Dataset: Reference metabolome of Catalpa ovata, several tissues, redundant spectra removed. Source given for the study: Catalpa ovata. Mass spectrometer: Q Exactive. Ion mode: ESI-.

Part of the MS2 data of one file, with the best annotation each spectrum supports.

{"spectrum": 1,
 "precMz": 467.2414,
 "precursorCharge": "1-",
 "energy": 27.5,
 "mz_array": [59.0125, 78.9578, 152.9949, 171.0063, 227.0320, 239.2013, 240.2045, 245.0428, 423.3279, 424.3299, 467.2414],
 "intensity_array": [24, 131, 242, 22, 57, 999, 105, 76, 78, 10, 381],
 "label": ["", "", "C3H6O5P-", "", "C6H12O7P-", "C15H27O2-", "", "C6H14O8P-", "", "", "precursor"]}
Annotation: [M-H]- of LPG 15:1, C21H41O9P (rule-based lipid annotation).

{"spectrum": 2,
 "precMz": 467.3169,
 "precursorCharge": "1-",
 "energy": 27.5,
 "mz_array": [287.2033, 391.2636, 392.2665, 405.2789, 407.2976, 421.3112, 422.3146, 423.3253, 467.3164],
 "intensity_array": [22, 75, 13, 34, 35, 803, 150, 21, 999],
 "label": ["", "C27H35O2-", "", "C28H37O2-", "", "C29H41O2-", "", "", "precursor"]}
Annotation: Ion formula C30H43O4-; adduct and structure open.

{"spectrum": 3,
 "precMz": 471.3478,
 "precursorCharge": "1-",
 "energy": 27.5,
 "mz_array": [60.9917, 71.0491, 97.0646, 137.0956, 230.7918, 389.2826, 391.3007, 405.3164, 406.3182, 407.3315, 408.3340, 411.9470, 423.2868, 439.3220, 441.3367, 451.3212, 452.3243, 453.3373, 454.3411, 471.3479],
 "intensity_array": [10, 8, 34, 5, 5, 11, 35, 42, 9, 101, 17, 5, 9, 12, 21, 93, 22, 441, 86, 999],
 "label": ["", "", "", "", "", "", "C28H39O-", "C29H41O-", "", "C29H43O-", "", "", "", "", "C29H45O3-", "", "", "C30H45O3-", "", "precursor"]}
Annotation: Ion formula C30H47O4-; adduct and structure open.

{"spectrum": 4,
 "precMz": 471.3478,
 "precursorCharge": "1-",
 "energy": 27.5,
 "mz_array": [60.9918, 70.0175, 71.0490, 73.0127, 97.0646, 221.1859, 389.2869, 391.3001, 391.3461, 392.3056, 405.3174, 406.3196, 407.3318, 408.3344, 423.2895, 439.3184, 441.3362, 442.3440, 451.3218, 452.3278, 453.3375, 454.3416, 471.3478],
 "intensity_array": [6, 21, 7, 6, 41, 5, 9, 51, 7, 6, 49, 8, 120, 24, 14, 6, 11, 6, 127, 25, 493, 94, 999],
 "label": ["", "", "", "", "", "", "", "C28H39O-", "", "", "C29H41O-", "", "C29H43O-", "", "", "", "", "", "", "", "C30H45O3-", "", "precursor"]}
Annotation: Ion formula C30H47O4-; adduct and structure open. Likely class: Prenol lipids.

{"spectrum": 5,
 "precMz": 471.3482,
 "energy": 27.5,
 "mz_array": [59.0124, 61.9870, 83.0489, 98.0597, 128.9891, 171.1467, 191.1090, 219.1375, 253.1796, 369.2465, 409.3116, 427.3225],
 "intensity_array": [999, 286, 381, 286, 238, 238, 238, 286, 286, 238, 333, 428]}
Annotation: No confident match or formula.

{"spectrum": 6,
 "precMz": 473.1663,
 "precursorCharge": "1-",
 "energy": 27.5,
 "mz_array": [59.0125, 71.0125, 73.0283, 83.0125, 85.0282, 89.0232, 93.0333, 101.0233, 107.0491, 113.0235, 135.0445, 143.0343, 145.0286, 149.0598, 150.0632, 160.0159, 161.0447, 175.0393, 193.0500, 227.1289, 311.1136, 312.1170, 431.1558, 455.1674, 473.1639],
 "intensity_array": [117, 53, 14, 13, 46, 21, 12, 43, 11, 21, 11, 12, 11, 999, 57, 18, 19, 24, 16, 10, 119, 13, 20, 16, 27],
 "label": ["", "", "", "", "", "", "", "", "", "C5H5O3-", "", "", "", "", "", "", "", "", "", "", "", "", "", "", "precursor"]}
Annotation: C21H30O12, seen as [M-H]-. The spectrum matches 4-Allyl-o-phenylenebis(beta-D-glucopyranoside), C=CCc1ccc(OC2OC(CO)C(O)C(O)C2O)c(OC2OC(CO)C(O)C(O)C2O)c1 (MSI level 2). Ambiguous: C=CCc1ccc(OC2OC(COC3OC(CO)C(O)C(O)C3O)C(O)C(O)C2O)c(O)c1 fits too.

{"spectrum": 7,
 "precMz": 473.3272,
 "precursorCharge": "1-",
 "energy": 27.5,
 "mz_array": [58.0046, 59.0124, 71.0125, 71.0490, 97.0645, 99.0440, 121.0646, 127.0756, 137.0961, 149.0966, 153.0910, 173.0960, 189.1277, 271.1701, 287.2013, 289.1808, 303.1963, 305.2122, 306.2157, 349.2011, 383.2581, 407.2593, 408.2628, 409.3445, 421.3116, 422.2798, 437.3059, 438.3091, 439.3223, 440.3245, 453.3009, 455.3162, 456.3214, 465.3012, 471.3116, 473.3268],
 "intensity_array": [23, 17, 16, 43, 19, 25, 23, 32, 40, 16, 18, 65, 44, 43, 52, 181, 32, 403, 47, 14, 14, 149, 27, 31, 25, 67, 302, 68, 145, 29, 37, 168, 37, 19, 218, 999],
 "label": ["", "", "", "", "", "", "", "C7H11O2-", "", "", "", "", "C13H17O-", "C18H23O2-", "C19H27O2-", "C18H25O3-", "C19H27O3-", "C19H29O3-", "", "", "", "C27H35O3-", "", "", "", "", "C29H41O3-", "", "", "", "", "C29H43O4-", "", "", "", "precursor"]}
Annotation: Ion formula C29H45O5-; adduct and structure open.

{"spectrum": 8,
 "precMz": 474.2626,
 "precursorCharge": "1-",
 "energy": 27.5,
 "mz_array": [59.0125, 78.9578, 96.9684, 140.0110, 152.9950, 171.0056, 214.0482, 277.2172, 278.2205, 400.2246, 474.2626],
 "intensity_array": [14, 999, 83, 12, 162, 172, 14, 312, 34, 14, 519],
 "label": ["", "", "", "", "C3H6O5P-", "C3H8O6P-", "", "C18H29O2-", "", "", "precursor"]}
Annotation: [M-H]- of LPE 18:3, C23H42NO7P (rule-based lipid annotation).
